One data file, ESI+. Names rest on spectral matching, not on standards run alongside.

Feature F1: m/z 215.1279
57.0340 13 C3H5O+
67.0546 12 C5H7+
69.0703 15 C5H9+
79.0545 10 C6H7+
81.0702 10 C6H9+
93.0700 9 C7H9+
95.0857 42 C7H11+
97.0650 100 C6H9O+
98.0681 8
99.0443 40 C5H7O2+
101.0599 14 C5H9O2+
109.1013 15 C8H13+
121.1016 15 C9H13+ loss of C2H6O4
123.0807 52
133.1017 15 C10H13+ loss of CH6O4
137.0715 33
151.1121 8 C10H15O+ loss of CH2O2 + H2O
181.1225 38
Interpretation: C11H19O4+; most likely C11H18O4 as [M+H]+. No structure assigned. Estimated probability 0.92. RT = 3.4 min

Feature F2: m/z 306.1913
67.0546 13 C5H7+
69.0702 7 C5H9+
71.0496 5 C4H7O+
79.0545 5 C6H7+
86.0965 8
93.0699 4 C7H9+
95.0856 6 C7H11+
97.0649 38 C6H9O+
99.0442 11 C5H7O2+
101.0600 16 C5H9O2+
111.0806 16 C7H11O+
113.0599 100 C6H9O2+
114.0634 4
115.0752 5 C6H11O2+
120.0811 5
123.0807 5
Interpretation: C14H28NO6+; most likely C14H24O6 as [M+NH4]+. No structure assigned. Estimated probability 0.95. RT = 3.4 min

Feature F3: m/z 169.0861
81.0701 32 C6H9+ loss of C3H4O3
93.0700 20 C7H9+ loss of C2H4O3
95.0853 4 C7H11+ loss of C2H2O3
99.0807 6 C6H11O+ loss of C3H2O2
107.0856 5 C8H11+ loss of CH2O3
109.0650 100 C7H9O+ loss of C2H4O2
109.1012 8
111.0442 30 C6H7O2+ loss of C3H6O
111.0804 7 C7H11O+ loss of C2H2O2
123.0807 49
123.1171 4
127.0755 19 C7H11O2+ loss of C2H2O
128.0196 4
133.1016 12
146.0298 6
151.0759 8 C9H11O2+ loss of H2O
151.1121 5
169.0863 25 C9H13O3+ precursor
Interpretation: The ion is C9H13O3+. Estimated probability 1.00. RT = 3.6 min

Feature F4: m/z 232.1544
55.0548 12 C4H7+
57.0341 49 C3H5O+
59.0496 18 C3H7O+
69.0703 19 C5H9+
79.0544 12 C6H7+
95.0857 39 C7H11+
97.0650 97 C6H9O+
99.0441 38 C5H7O2+
99.0805 12 C6H11O+
109.1016 37 C8H13+
113.0596 30 C6H9O2+
123.0807 52
137.0966 52 C9H13O+ loss of C2H9NO3
155.1070 100 C9H15O2+ loss of C2H7NO2
162.0918 19 C10H12NO+ loss of CH10O3
179.1428 15
190.0866 44
204.1388 67
Interpretation: C11H22NO4+; most likely C11H18O4 as [M+NH4]+. No structure assigned. Estimated probability 0.94. RT = 3.6 min

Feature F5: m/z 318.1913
57.0340 10 C3H5O+
59.0496 8 C3H7O+
85.0649 8 C5H9O+
95.0857 17 C7H11+
97.0650 96 C6H9O+
99.0442 32 C5H7O2+
99.0806 50 C6H11O+
100.0476 8
101.0598 25 C5H9O2+
109.0652 13 C7H9O+
109.1015 9 C8H13+
111.0812 10 C7H11O+
113.0600 100 C6H9O2+
115.0757 17 C6H11O2+
123.0808 35
125.0599 9 C7H9O2+
127.0755 46 C7H11O2+
139.0756 8 C8H11O2+
Interpretation: C15H28NO6+; most likely C15H24O6 as [M+NH4]+. No structure assigned. Estimated probability 0.95. RT = 3.4 min

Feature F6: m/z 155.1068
55.0549 10 C4H7+
57.0340 11 C3H5O+ loss of C6H10O
58.0658 6
67.0546 26 C5H7+ loss of C4H8O2
69.0702 7 C5H9+ loss of C4H6O2
81.0700 16 C6H9+ loss of C3H6O2
85.0287 19 C4H5O2+ loss of C5H10
95.0494 14 C6H7O+ loss of C3H8O
95.0856 100 C7H11+ loss of C2H4O2
97.0648 50 C6H9O+ loss of C3H6O
99.0441 14 C5H7O2+ loss of C4H8
109.0651 12 C7H9O+ loss of C2H6O
109.1014 99 C8H13+ loss of CH2O2
113.0962 14 C7H13O+ loss of C2H2O
113.9639 19
131.9748 8
137.0965 45 C9H13O+ loss of H2O
155.1070 52 C9H15O2+ precursor
Interpretation: The ion is C9H15O2+. Estimated probability 1.00. RT = 3.6 min

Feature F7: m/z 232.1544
59.0498 7 C3H7O+
69.0703 7 C5H9+
79.0545 8 C6H7+
95.0857 25 C7H11+
97.0650 100 C6H9O+
99.0444 32 C5H7O2+
101.0600 11 C5H9O2+
109.1014 16 C8H13+
113.0601 7 C6H9O2+
115.0754 12 C6H11O2+
121.1016 15 C9H13+
123.0807 24
123.1172 9 C9H15+
128.0473 14
137.0966 10 C9H13O+ loss of C2H9NO3
141.0907 7 C8H13O2+ loss of C3H9NO2
155.1069 12 C9H15O2+ loss of C2H7NO2
167.1067 8 C10H15O2+ loss of CH7NO2
Interpretation: C11H22NO4+; most likely C11H18O4 as [M+NH4]+. No structure assigned. Estimated probability 0.91. RT = 3.5 min

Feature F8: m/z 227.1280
81.0701 13 C6H9+
97.0647 10 C6H9O+
107.0857 14 C8H11+
109.0650 80 C7H9O+
111.0440 14 C6H7O2+
113.0599 17 C6H9O2+
121.1015 38 C9H13+
123.0807 100
135.0807 18 C9H11O+ loss of C3H8O3
139.1121 13 C9H15O+ loss of C3H4O3
149.0601 12 C9H9O2+ loss of C3H10O2
149.0963 33 C10H13O+ loss of C2H6O3
151.0761 11 C9H11O2+ loss of C3H8O2
163.1120 21 C11H15O+ loss of CH2O2 + H2O
167.1076 10 C10H15O2+ loss of C2H4O2
169.0861 67 C9H13O3+ loss of C3H6O
191.1071 24 C12H15O2+ loss of 2 H2O
209.1174 9 C12H17O3+ loss of H2O
Interpretation: The ion is C12H19O4+. Estimated probability 1.00. RT = 3.4 min

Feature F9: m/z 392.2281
57.0340 18 C3H5O+
59.0496 19 C3H7O+
71.0495 16 C4H7O+
71.0859 15 C5H11+
93.0700 14 C7H9+
95.0856 20 C7H11+
97.0650 94 C6H9O+
99.0442 69 C5H7O2+
101.0600 39 C5H9O2+
109.0649 28 C7H9O+
109.1014 15 C8H13+
111.0807 31 C7H11O+
113.0599 56 C6H9O2+
115.0756 33 C6H11O2+
123.0804 49
139.0759 14 C8H11O2+
149.0237 100 C8H5O3+
169.0867 18 C9H13O3+
Interpretation: C18H34NO8+; most likely C18H30O8 as [M+NH4]+. No structure assigned. Estimated probability 0.98. RT = 3.5 min

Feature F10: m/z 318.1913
59.0496 13 C3H7O+
69.0704 10 C5H9+
95.0857 11 C7H11+
97.0649 99 C6H9O+
99.0442 100 C5H7O2+
101.0599 56 C5H9O2+
113.0598 12 C6H9O2+
113.0964 10 C7H13O+
115.0756 54 C6H11O2+
123.0808 28
125.0596 11 C7H9O2+
137.0968 15 C9H13O+
141.0914 7 C8H13O2+
157.0861 13 C8H13O3+
187.2060 5 C12H27O+
210.8475 6
Interpretation: The ion is C15H28NO6+. Estimated probability 0.98. RT = 3.5 min

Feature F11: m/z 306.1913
55.0548 5 C4H7+
57.0341 9 C3H5O+
59.0496 11 C3H7O+
67.0547 18 C5H7+
69.0702 14 C5H9+
71.0494 10 C4H7O+
79.0546 10 C6H7+
81.0703 7 C6H9+
93.0699 5 C7H9+
95.0493 10 C6H7O+
97.0651 39 C6H9O+
99.0442 11 C5H7O2+
101.0599 13 C5H9O2+
111.0805 21 C7H11O+
113.0600 100 C6H9O2+
115.0750 4 C6H11O2+
123.0806 7
Interpretation: C14H28NO6+; most likely C14H24O6 as [M+NH4]+. No structure assigned. Estimated probability 0.97. RT = 3.5 min

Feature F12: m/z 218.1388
81.0701 10 C6H9+
95.0856 25 C7H11+
97.0650 11 C6H9O+
99.0441 8 C5H7O2+
105.0700 7 C8H9+
106.0871 7
111.0440 6 C6H7O2+
113.0597 16 C6H9O2+
113.0964 48 C7H13O+
123.0807 38
137.0964 13 C9H13O+ loss of CH7NO3
141.0913 100 C8H13O2+ loss of C2H7NO2
145.9384 6
155.0709 10 C8H11O3+ loss of C2H9NO
155.1070 24 C9H15O2+ loss of CH5NO2
165.0909 9 C10H13O2+ loss of 2 H2O + NH3
183.1024 36 C10H15O3+ loss of H2O + NH3
201.1120 24 C10H17O4+ loss of NH3
Interpretation: The ion is C10H20NO4+. Estimated probability 1.00. RT = 3.3 min

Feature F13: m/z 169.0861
81.0701 42 C6H9+ loss of C3H4O3
93.0700 27 C7H9+ loss of C2H4O3
95.0857 4 C7H11+ loss of C2H2O3
107.0857 5 C8H11+ loss of CH2O3
109.0650 100 C7H9O+ loss of C2H4O2
109.1009 6
111.0442 31 C6H7O2+ loss of C3H6O
111.0807 5 C7H11O+ loss of C2H2O2
123.0807 48
123.1171 8
127.0755 16 C7H11O2+ loss of C2H2O
128.0200 5
133.1018 14
146.0299 4
151.0751 8 C9H11O2+ loss of H2O
169.0858 27 C9H13O3+ precursor
Interpretation: The ion is C9H13O3+. Estimated probability 1.00. RT = 3.4 min

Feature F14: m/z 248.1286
57.0340 17 C3H5O+
59.0496 10 C3H7O+
71.0494 17 C4H7O+
97.0650 19 C6H9O+
99.0442 22 C5H7O2+
101.0598 16 C5H9O2+
111.0806 19 C7H11O+
113.0598 39 C6H9O2+
123.1171 13 C9H15+
124.0870 18
137.0963 10 C9H13O+
155.1073 10 C9H15O2+ loss of C5H3NO
161.0599 29 C10H9O2+ loss of C4H9NO
189.0550 44 C11H9O3+ loss of C3H9N
203.1070 100 C13H15O2+ loss of CH3NO
206.0812 27 C11H12NO3+ loss of C3H6
206.1174 10 C12H16NO2+ loss of C2H2O
231.1013 38 C14H15O3+ loss of NH3
Interpretation: The ion is C14H18NO3+. Estimated probability 1.00. RT = 3.4 min

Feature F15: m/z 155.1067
55.0547 13 C4H7+
57.0341 30 C3H5O+ loss of C6H10O
67.0547 29 C5H7+ loss of C4H8O2
81.0701 14 C6H9+ loss of C3H6O2
85.0286 9 C4H5O2+ loss of C5H10
95.0494 12 C6H7O+ loss of C3H8O
95.0856 100 C7H11+ loss of C2H4O2
97.0650 40 C6H9O+ loss of C3H6O
99.0440 8 C5H7O2+ loss of C4H8
109.0647 21 C7H9O+ loss of C2H6O
109.1014 66 C8H13+ loss of CH2O2
113.0600 8 C6H9O2+ loss of C3H6
113.0962 14 C7H13O+ loss of C2H2O
113.9638 22
123.0805 11
137.0968 41 C9H13O+ loss of H2O
137.1323 10
155.1069 28 C9H15O2+ precursor
Interpretation: C9H15O2+; most likely C9H14O2 as [M+H]+. No structure assigned. Estimated probability 0.86. RT = 3.4 min

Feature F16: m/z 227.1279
83.0493 45 C5H7O+
85.0649 16 C5H9O+
95.0491 31 C6H7O+
109.0649 70 C7H9O+
111.0443 15 C6H7O2+
113.0598 58 C6H9O2+
121.1016 34 C9H13+
123.0808 87
127.0756 100 C7H11O2+
135.0807 48 C9H11O+ loss of C3H8O3
147.1169 16 C11H15+ loss of CH4O4
149.0965 28 C10H13O+ loss of C2H6O3
151.1120 22 C10H15O+ loss of C2H4O3
163.1122 24 C11H15O+ loss of CH2O2 + H2O
167.1069 18 C10H15O2+ loss of C2H4O2
169.0860 42 C9H13O3+ loss of C3H6O
191.1062 17 C12H15O2+ loss of 2 H2O
193.1225 30
Interpretation: The ion is C12H19O4+. Estimated probability 1.00. RT = 3.5 min

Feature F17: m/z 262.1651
57.0341 23 C3H5O+
81.0700 13 C6H9+
85.0648 11 C5H9O+
97.0651 15 C6H9O+
99.0806 74 C6H11O+
101.0599 66 C5H9O2+
109.0650 51 C7H9O+
111.0441 17 C6H7O2+
111.0805 11 C7H11O+
113.0598 58 C6H9O2+
121.1014 24 C9H13+
123.0807 18
123.1178 11 C9H15+
127.0757 88 C7H11O2+
139.1121 24 C9H15O+
167.0707 11 C9H11O3+ loss of C3H13NO2
167.1067 26 C10H15O2+ loss of C2H9NO3
169.0862 100 C9H13O3+ loss of C3H11NO2
Interpretation: C12H24NO5+; most likely C12H20O5 as [M+NH4]+. No structure assigned. Estimated probability 0.96. RT = 3.3 min

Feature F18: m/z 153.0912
58.0657 11
59.0735 17
93.0701 55 C7H9+ loss of C2H4O2
94.0734 8
95.0492 16 C6H7O+ loss of C3H6O
102.0222 10
107.0855 15 C8H11+ loss of CH2O2
109.1014 32 C8H13+ loss of CO2
111.0443 31 C6H7O2+ loss of C3H6
111.0806 100 C7H11O+ loss of C2H2O
112.0062 12
124.0759 16
125.0964 11 C8H13O+ loss of CO
129.0205 8
130.0172 30
135.0806 12 C9H11O+ loss of H2O
135.1173 7
153.0912 65 C9H13O2+ precursor
Interpretation: The ion is C9H13O2+. Estimated probability 0.99. RT = 3.4 min

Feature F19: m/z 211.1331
85.0286 19 C4H5O2+
93.0699 11 C7H9+
95.0492 10 C6H7O+
95.0856 10 C7H11+
107.0857 17 C8H11+
109.0651 19 C7H9O+
109.1012 16 C8H13+
111.0807 100 C7H11O+
121.1017 13 C9H13+ loss of C3H6O3
125.0962 9 C8H13O+ loss of C4H6O2
137.0960 14 C9H13O+ loss of C3H6O2
139.0756 56 C8H11O2+ loss of C4H8O
149.0965 10 C10H13O+ loss of C2H6O2
153.0913 67 C9H13O2+ loss of C3H6O
155.1072 13 C9H15O2+ loss of C3H4O
167.1065 13 C10H15O2+ loss of C2H4O
181.0861 53 C10H13O3+ loss of C2H6
197.0813 44
Interpretation: The ion is C12H19O3+. Estimated probability 0.99. RT = 3.5 min

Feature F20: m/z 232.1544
55.0547 4 C4H7+
57.0340 7 C3H5O+
59.0495 6 C3H7O+
69.0703 9 C5H9+
79.0545 7 C6H7+
95.0857 29 C7H11+
97.0649 100 C6H9O+
98.0683 5
99.0441 32 C5H7O2+
101.0599 17 C5H9O2+
109.0650 5 C7H9O+
109.1014 11 C8H13+
115.0757 6 C6H11O2+
123.0807 15
125.0601 6 C7H9O2+
137.0964 8 C9H13O+ loss of C2H9NO3
155.1069 5 C9H15O2+ loss of C2H7NO2
215.1280 4 C11H19O4+ loss of NH3
Interpretation: The ion is C11H22NO4+. Estimated probability 1.00. RT = 3.4 min

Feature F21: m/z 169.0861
69.0340 5 C4H5O+
81.0702 33 C6H9+ loss of C3H4O3
93.0700 46 C7H9+ loss of C2H4O3
99.0806 6 C6H11O+ loss of C3H2O2
107.0857 9 C8H11+ loss of CH2O3
109.0650 100 C7H9O+ loss of C2H4O2
109.1016 7
111.0443 33 C6H7O2+ loss of C3H6O
111.0807 12 C7H11O+ loss of C2H2O2
123.0806 44
123.1171 7
127.0755 17 C7H11O2+ loss of C2H2O
133.1017 24
141.0915 8 C8H13O2+ loss of CO
146.0303 5
151.0753 8 C9H11O2+ loss of H2O
151.1119 7
169.0860 20 C9H13O3+ precursor
Interpretation: The ion is C9H13O3+. Estimated probability 0.92. RT = 3.5 min

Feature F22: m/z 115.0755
55.0549 25 C4H7+ loss of C2H4O2
57.0341 35 C3H5O+ loss of C3H6O
59.0496 11 C3H7O+ loss of C3H4O
69.0703 20 C5H9+ loss of CH2O2
71.0295 4
72.0812 20
73.0652 4 C4H9O+ loss of C2H2O
75.0444 14 C3H7O2+ loss of C3H4
79.0543 5 C6H7+ loss of 2 H2O
86.0602 5
97.0649 100 C6H9O+ loss of H2O
115.0758 29 C6H11O2+ precursor
Interpretation: The ion is C6H11O2+. Estimated probability 1.00. RT = 3.5 min

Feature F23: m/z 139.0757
69.0340 2 C4H5O+ loss of C4H6O
93.0701 4 C7H9+ loss of CH2O2
95.0858 3 C7H11+ loss of CO2
97.0650 18 C6H9O+ loss of C2H2O
110.0962 4
111.0809 5 C7H11O+ loss of CO
111.9686 3
113.9639 4
121.1013 10
139.0758 100 C8H11O2+ precursor
Interpretation: The ion is C8H11O2+. Estimated probability 1.00. RT = 3.6 min.
Chance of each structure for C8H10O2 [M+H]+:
  0.05 Anisyl alcohol, COc1ccc(CO)cc1
  0.04 [(E)-hex-2-en-4-ynyl] acetate, CC#CC=CCOC(C)=O
  0.03 3-Acetyl-2,5-dimethylfuran, CC(=O)c1cc(C)oc1C
  0.88 not listed

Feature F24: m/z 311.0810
92.0495 13 C6H6N+
108.0446 27 C6H6NO+
156.0116 96 C6H6NO2S+
156.0769 100 C6H10N3O2+
218.0229 17 C6H8N3O4S+ loss of C6H7N
245.1035 30 C12H13N4O2+ loss of H2O2S
311.0814 63 C12H15N4O4S+ precursor
Interpretation: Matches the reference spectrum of Sulfadimethoxine. Formula C12H14N4O4S, ion [M+H]+, structure COc1cc(NS(=O)(=O)c2ccc(N)cc2)nc(OC)n1. The isomer Sulfadoxine (COc1ncnc(NS(=O)(=O)c2ccc(N)cc2)c1OC) fits about as well. RT = 3.4 min

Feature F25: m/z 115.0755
55.0547 21 C4H7+ loss of C2H4O2
57.0341 31 C3H5O+ loss of C3H6O
59.0496 13 C3H7O+ loss of C3H4O
69.0703 19 C5H9+ loss of CH2O2
70.0655 7
71.0293 7
71.0495 6 C4H7O+ loss of C2H4O
72.0812 39
73.0288 5 C3H5O2+ loss of C3H6
73.0651 7 C4H9O+ loss of C2H2O
75.0444 12 C3H7O2+ loss of C3H4
79.0543 10 C6H7+ loss of 2 H2O
86.0602 5
95.8833 5
97.0650 100 C6H9O+ loss of H2O
115.0759 29 C6H11O2+ precursor
Interpretation: C6H11O2+; most likely C6H10O2 as [M+H]+. No structure assigned. Estimated probability 0.96. RT = 3.3 min.
Chance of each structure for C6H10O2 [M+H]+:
  0.09 Hexane-2,5-dione, CC(=O)CCC(C)=O
  0.08 4-hydroxyhex-4-en-2-one, CC=C(O)CC(C)=O
  0.04 1-prop-1-en-2-yloxypropan-2-one, C=C(C)OCC(C)=O
  0.79 not listed

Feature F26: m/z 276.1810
97.0650 18 C6H9O+
101.0598 11 C5H9O2+
107.0859 9 C8H11+
111.0807 18 C7H11O+
113.0598 14 C6H9O2+
115.0756 10 C6H11O2+
123.0806 15
125.0600 8 C7H9O2+
131.0705 10 C6H11O3+
149.1329 15 C11H17+
153.0911 12
153.1276 15 C10H17O+
171.1019 9 C9H15O3+
177.1275 47 C12H17O+ loss of CH9NO4
183.1019 22 C10H15O3+ loss of C3H11NO2
195.1386 100 C12H19O2+ loss of CH7NO3
205.1231 11 C13H17O2+ loss of H9NO3
223.1335 23 C13H19O3+ loss of 2 H2O + NH3
Interpretation: C13H26NO5+; most likely C13H22O5 as [M+NH4]+. No structure assigned. Estimated probability 0.96. RT = 3.4 min

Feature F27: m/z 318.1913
59.0496 16 C3H7O+
81.0702 14 C6H9+
95.0855 16 C7H11+
97.0650 99 C6H9O+
99.0442 53 C5H7O2+
99.0806 100 C6H11O+
100.0475 12
101.0598 44 C5H9O2+
109.0649 25 C7H9O+
111.0444 21 C6H7O2+
113.0601 47 C6H9O2+
115.0756 39 C6H11O2+
121.1014 13 C9H13+
123.0806 42
125.0601 25 C7H9O2+
125.0962 13 C8H13O+
127.0756 20 C7H11O2+
137.0963 12 C9H13O+
Interpretation: C15H28NO6+; most likely C15H24O6 as [M+NH4]+. No structure assigned. Estimated probability 0.94. RT = 3.5 min

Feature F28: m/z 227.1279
81.0701 12 C6H9+
97.0647 16 C6H9O+
109.0651 56 C7H9O+
111.0444 18 C6H7O2+
113.0599 32 C6H9O2+
121.1015 49 C9H13+
123.0807 100
128.1072 13
135.0806 30 C9H11O+ loss of C3H8O3
139.1122 14 C9H15O+ loss of C3H4O3
149.0962 45 C10H13O+ loss of C2H6O3
151.1121 12 C10H15O+ loss of C2H4O3
161.0598 14 C10H9O2+ loss of C2H10O2
163.1121 25 C11H15O+ loss of CH2O2 + H2O
167.1066 12 C10H15O2+ loss of C2H4O2
169.0864 63 C9H13O3+ loss of C3H6O
191.1069 26 C12H15O2+ loss of 2 H2O
193.1232 16
Interpretation: The ion is C12H19O4+. Estimated probability 1.00. RT = 3.6 min

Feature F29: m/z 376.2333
59.0496 13 C3H7O+
74.0967 10
95.0860 17 C7H11+
97.0650 76 C6H9O+
99.0442 100 C5H7O2+
101.0596 35 C5H9O2+
109.0650 12 C7H9O+
109.1016 16 C8H13+
115.0759 41 C6H11O2+
121.1015 21 C9H13+
123.0808 48
125.0605 15 C7H9O2+
137.0968 15 C9H13O+
139.0759 11 C8H11O2+
153.0909 14 C9H13O2+
157.0862 17 C8H13O3+
169.0861 16 C9H13O3+
199.0973 19 C10H15O4+
Interpretation: C18H34NO7+; most likely C18H30O7 as [M+NH4]+. No structure assigned. Estimated probability 0.94. RT = 3.4 min

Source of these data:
Organism or sample type: Homo sapiens
Instrument: Q Exactive
Study design: Human teeth were cut into three sections, two of which were bleached with hydrogen peroxide or peroxymonosulfate until a similar whiteness change, while the third stayed as non-bleached control. Metabolite profiles of the extracts were compared by LC-MS/MS to see how the two bleaching agents change tooth molecular composition.
Material: tooth crown (enamel and dentin)
Method: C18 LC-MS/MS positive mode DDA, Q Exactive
Treatment: peroxymonosulfate bleaching
Study: phase 3 300 human teeth samples
